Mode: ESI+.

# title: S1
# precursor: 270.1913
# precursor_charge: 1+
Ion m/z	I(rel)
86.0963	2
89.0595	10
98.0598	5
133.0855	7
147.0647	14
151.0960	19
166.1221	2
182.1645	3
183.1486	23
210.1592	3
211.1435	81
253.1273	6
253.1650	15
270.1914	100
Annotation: C12H24N5O2+; most likely C12H23N5O2 as [M+H]+. No structure assigned. Likely class: Carboxylic acids and derivatives. Estimated probability 0.99. Eluted at 41 s.
Ranked candidates for C12H23N5O2 [M+H]+: cyclo(L-Leu-Arg), CC(C)CC1NC(=O)C(CCCNC(=N)N)NC1=O (0.45); CCC(C)C1NC(=O)C(CCCNC(=N)N)NC1=O (in silico) (0.07); not listed (0.48)
Fragment ions: 98.0598 = C5H8NO+; 183.1486 = C10H19N2O+; 211.1435 = C11H19N2O2+; 253.1650 = C12H21N4O2+; 270.1914 = C12H24N5O2+ (precursor)

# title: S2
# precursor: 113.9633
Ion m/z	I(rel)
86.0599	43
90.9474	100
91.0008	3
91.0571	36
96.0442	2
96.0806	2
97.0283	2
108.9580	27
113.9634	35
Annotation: No confident match or formula. Eluted at 42 s.

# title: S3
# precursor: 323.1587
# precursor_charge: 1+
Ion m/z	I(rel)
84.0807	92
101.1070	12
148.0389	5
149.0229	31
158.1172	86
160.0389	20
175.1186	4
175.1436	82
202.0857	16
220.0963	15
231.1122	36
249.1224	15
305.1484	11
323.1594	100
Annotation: C16H23N2O5+; most likely C16H22N2O5 as [M+H]+. No structure assigned. Likely class: Benzene and substituted derivatives. Estimated probability 1.00. Eluted at 43 s.
Fragment ions: 84.0807 = C5H10N+; 101.1070 = C5H13N2+; 148.0389 = C8H6NO2+; 149.0229 = C8H5O3+; 158.1172 = C8H16NO2+; 160.0389 = C9H6NO2+; 175.1436 = C8H19N2O2+; 202.0857 = C12H12NO2+; 220.0963 = C12H14NO3+; 231.1122 = C13H15N2O2+; 249.1224 = C13H17N2O3+; 305.1484 = C16H21N2O4+; 323.1594 = C16H23N2O5+ (precursor)

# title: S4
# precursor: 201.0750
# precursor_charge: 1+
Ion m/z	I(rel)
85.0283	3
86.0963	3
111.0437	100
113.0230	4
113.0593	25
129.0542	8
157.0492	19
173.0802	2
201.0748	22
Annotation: Ion formula C9H13O5+; adduct and structure open. Estimated probability 1.00. Eluted at 46 s.
Fragment ions: 111.0437 = C6H7O2+; 113.0593 = C6H9O2+; 129.0542 = C6H9O3+; 157.0492 = C7H9O4+; 201.0748 = C9H13O5+ (precursor)

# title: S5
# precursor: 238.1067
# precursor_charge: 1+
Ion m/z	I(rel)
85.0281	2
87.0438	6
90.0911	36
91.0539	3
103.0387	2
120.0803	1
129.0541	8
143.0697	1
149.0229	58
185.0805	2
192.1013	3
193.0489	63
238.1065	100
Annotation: C12H16NO4+; most likely C12H15NO4 as [M+H]+. No structure assigned. Likely class: Benzene and substituted derivatives. Estimated probability 0.95. Eluted at 49 s.
Ranked candidates for C12H15NO4 [M+H]+: 2-[1-(dimethylamino)ethoxycarbonyl]benzoic acid, CC(OC(=O)c1ccccc1C(=O)O)N(C)C (0.12); 2-[2-(dimethylamino)ethoxycarbonyl]benzoic acid, CN(C)CCOC(=O)c1ccccc1C(=O)O (0.08); not listed (0.80)
Fragment ions: 87.0438 = C4H7O2+; 90.0911 = C4H12NO+; 91.0539 = C7H7+; 129.0541 = C6H9O3+; 149.0229 = C8H5O3+; 192.1013 = C11H14NO2+; 193.0489 = C10H9O4+; 238.1065 = C12H16NO4+ (precursor)

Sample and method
Species: Homo sapiens
Acquired on: Q Exactive
Sample: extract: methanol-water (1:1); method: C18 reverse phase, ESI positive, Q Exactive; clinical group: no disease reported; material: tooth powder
Dataset: phase2 1000 teeth
